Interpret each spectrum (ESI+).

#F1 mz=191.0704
tall, 50-100%	191.071 [precursor]
medium, 10-50%	148.052 [C9H8O2+•]	163.076 [C10H11O2+ (loss of CO)]
short, 0-10%	145.101	125.024 [C6H5O3+ (loss of C5H6)]	146.060	131.086	173.096	176.047 [C10H8O3+•]	135.081 [C9H11O+ (loss of C2O2)]	91.054 [C7H7+]	107.049 [C7H7O+ (loss of C4H4O2)]	145.065 [C10H9O+ (loss of CH2O2)]	133.065 [C9H9O+ (loss of C2H2O2)]	105.070 [C8H9+ (loss of C3H2O3)]	163.112	107.086 [C8H11+ (loss of C3O3)]	117.070 [C9H9+ (loss of C2H2O3)]
Annotation: The ion is C11H11O3+. RT = 184 s

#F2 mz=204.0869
tall, 50-100%	138.055 [C7H8NO2+ (loss of CH6O3)]
medium, 10-50%	126.055 [C6H8NO2+ (loss of C2H6O3)]	144.066 [C6H10NO3+ (loss of C2H4O2)]	84.045 [C4H6NO+]	168.066 [C8H10NO3+ (loss of 2 H2O)]
short, 0-10%	98.060 [C5H8NO+]	96.045 [C5H6NO+]	86.097 [C5H12N+]	186.076 [C8H12NO4+ (loss of H2O)]	158.118	139.059	109.029	97.029	159.117	204.086 [precursor]	107.086	95.086	147.117
Annotation: The ion is C8H14NO5+. Class: Organooxygen compounds. RT = 185 s

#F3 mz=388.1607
tall, 50-100%	195.102 [C11H15O3+]
medium, 10-50%	163.076 [C10H11O2+]	180.078 [C10H12O3+•]	107.049 [C7H7O+]
short, 0-10%	135.081 [C9H11O+]	196.105	141.018 [C6H5O4+]	167.071	211.132	164.079	85.029	133.101
Annotation: C17H26NO9+; most likely C17H22O9 as [M+NH4]+. No structure assigned. Class: Organooxygen compounds. RT = 185 s.
Structure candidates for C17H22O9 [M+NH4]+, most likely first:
  C=CCc1cc(OC)c(OC2OC(C(=O)O)C(O)C(O)C2O)c(OC)c1 (in silico) (0.16)
  C=CCc1cc(OC)c(OC)c(OC2OC(C(=O)O)C(O)C(O)C2O)c1 (in silico) (0.04)
  not listed (0.80)

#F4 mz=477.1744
tall, 50-100%	477.175 [precursor]	301.141 [C16H22NaO4+]
medium, 10-50%	85.029 [C4H5O2+]	130.050
short, 0-10%	193.086 [C11H13O3+]	109.102 [C8H13+]	199.021 [C6H8NaO6+]	301.179	67.055 [C5H7+]	60.081	253.144 [C14H21O4+]	302.144	164.038	122.027	302.232	81.070 [C6H9+]	247.170 [C16H23O2+]	86.032
Annotation: C22H30NaO10+; most likely C22H30O10 as [M+Na]+. No structure assigned. RT = 185 s

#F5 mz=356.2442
tall, 50-100%	85.029 [C4H5O2+]	356.244 [precursor]
medium, 10-50%	60.081 [C3H10N+]	153.128 [C10H17O+]	135.117 [C10H15+]	195.138 [C12H19O2+]
short, 0-10%	163.076 [C10H11O2+]	149.133 [C11H17+]	130.050 [C5H8NO3+]	177.128 [C12H17O+]	181.121	297.170 [C16H25O5+ (loss of C3H9N)]	93.070 [C7H9+]	144.102 [C7H14NO2+]	119.086 [C9H11+]	81.070 [C6H9+]	107.086 [C8H11+]	133.102 [C10H13+]
Annotation: Lipid: CAR 12:2;O (C19H33NO5, [M+H]+). RT = 187 s

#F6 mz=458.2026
tall, 50-100%	151.076 [C9H11O2+]	247.133 [C15H19O3+]
medium, 10-50%	265.144 [C15H21O4+]
short, 0-10%	127.076 [C7H11O2+]	229.123 [C15H17O2+]	152.079	248.136	203.107	167.070
Annotation: C21H32NO10+; most likely C21H28O10 as [M+NH4]+. No structure assigned. Class: Organooxygen compounds. RT = 187 s.
Structure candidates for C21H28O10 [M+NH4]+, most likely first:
  gamma-CEHC glucuronide, Cc1c(OC2OC(C(=O)O)C(O)C(O)C2O)cc2c(c1C)OC(C)(CCC(=O)O)CC2 (0.45)
  not listed (0.55)

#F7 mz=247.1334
tall, 50-100%	91.054 [C7H7+]	129.066	151.076 [C9H11O2+ (loss of C6H8O)]
medium, 10-50%	84.045	151.039 [C8H7O3+ (loss of C7H12)]	229.123 [C15H17O2+ (loss of H2O)]	229.086	130.065	136.076	201.091 [C13H13O2+ (loss of C2H6O)]	187.112 [C13H15O+ (loss of C2H4O2)]	247.133 [precursor]	201.127 [C14H17O+ (loss of CH2O2)]	203.107 [C13H15O2+ (loss of C2H4O)]	173.133 [C13H17+ (loss of C2H2O3)]	133.029 [C8H5O2+]
short, 0-10%	173.096 [C12H13O+ (loss of C3H6O2)]	171.064
Annotation: The ion is C15H19O3+. RT = 187 s

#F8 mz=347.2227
tall, 50-100%	347.223 [precursor]	151.076 [C9H11O2+]	329.211 [C21H29O3+ (loss of H2O)]
medium, 10-50%	311.164	107.049 [C7H7O+]	177.091 [C11H13O2+]	203.107 [C13H15O2+]	149.133 [C11H17+]	159.081 [C11H11O+]	311.200 [C21H27O2+ (loss of 2 H2O)]	121.065 [C8H9O+]	191.107 [C12H15O2+]	243.174 [C17H23O+]	225.164 [C17H21+]	147.081 [C10H11O+]	85.029 [C4H5O2+]	135.081 [C9H11O+]	299.200 [C20H27O2+ (loss of CH4O2)]
Annotation: C21H31O4+; most likely C21H30O4 as [M+H]+. No structure assigned. RT = 187 s.
Structure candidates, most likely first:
  Tetrahydrocortisone, CC12CCC(O)CC1CCC1C2C(=O)CC2(C)C1CCC2(O)C(=O)CO as [M+H-H2O]+ (0.10)
  CC12CC(=CO)C(=O)C=C1CCC1C2C(O)CC2(C)C1CCC2(C)O as [M+H]+ (0.05)
  19-Hydroxydeoxycorticosterone, CC12CCC3C(CCC4=CC(=O)CCC43CO)C1CCC2C(=O)CO as [M+H]+ (0.03)
  not listed (0.82)

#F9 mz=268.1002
tall, 50-100%	104.053 [C4H10NS+]	150.059 [C5H12NO2S+ (piece *NC(CCSC)C(=O)O)]	91.054 [C7H7+ benzyl/tropylium]
medium, 10-50%	220.097 [C12H14NO3+ (loss of CH4S)]	133.032 [C5H9O2S+ (piece *C(CCSC)C(=O)O)]	56.050 [C3H6N+]	174.092 [C11H12NO+ (loss of C2H6O2S)]	222.095 [C12H16NOS+ (loss of CH2O2)]
short, 0-10%	61.011 [C2H5S+]	165.055	102.055 [C4H8NO2+]	224.063	193.049	207.102	268.100 [precursor]	211.061	215.058
Annotation: C13H17NO3S, [M+H]+, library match (level 2). SMILES CSCCC(NC(=O)Cc1ccccc1)C(=O)O. RT = 188 s

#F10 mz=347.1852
tall, 50-100%	151.076 [C9H11O2+]	311.164 [C20H23O3+ (loss of 2 H2O)]
medium, 10-50%	177.091 [C11H13O2+]	107.049 [C7H7O+]	85.029 [C4H5O2+]	203.107 [C13H15O2+]	159.081 [C11H11O+]	191.107 [C12H15O2+]	329.211	121.065 [C8H9O+]	149.133 [C11H17+]	147.081 [C10H11O+]	311.200	165.091 [C10H13O2+]	153.091 [C9H13O2+]	225.164 [C17H21+]	167.143 [C11H19O+]	135.081 [C9H11O+]
Annotation: The ion is C20H27O5+. Class: Dibenzylbutane lignans. RT = 189 s

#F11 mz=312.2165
tall, 50-100%	85.029 [C4H5O2+]	312.217 [precursor]
medium, 10-50%	123.117 [C9H15+]	253.144 [C14H21O4+ (loss of C3H9N)]	60.081 [C3H10N+]
short, 0-10%	81.070 [C6H9+]	151.112 [C10H15O+]	67.055 [C5H7+]	86.032	93.070 [C7H9+]	144.102	169.122
Annotation: Fragments are those of a acylcarnitine. Mass fits CAR 10:2, C17H29NO4, as [M+H]+. RT = 190 s

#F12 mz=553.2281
tall, 50-100%	341.175 [C21H25O4+]	151.076 [C9H11O2+]	203.107 [C13H15O2+]
medium, 10-50%	189.091 [C12H13O2+]	137.060 [C8H9O2+]	359.186 [C21H27O5+]	177.091 [C11H13O2+]	165.091 [C10H13O2+]	221.118 [C13H17O3+]	163.076 [C10H11O2+]	191.107 [C12H15O2+]	207.102 [C12H15O3+]
short, 0-10%	342.179	161.060 [C10H9O2+]	153.091 [C9H13O2+]	365.175	175.076 [C11H11O2+]	179.107 [C11H15O2+]
Annotation: C27H37O12+; most likely C27H36O12 as [M+H]+. No structure assigned. RT = 190 s

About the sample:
Source: Homo sapiens
Instrument: Q Exactive
Sample metadata: method: C18 positive ESI, Q Exactive; clinical group: healthy; material: urine; extract: methanol
Study: Amerindians UrbanizationGradient
Tags: feces, urine, skin, urban
MassIVE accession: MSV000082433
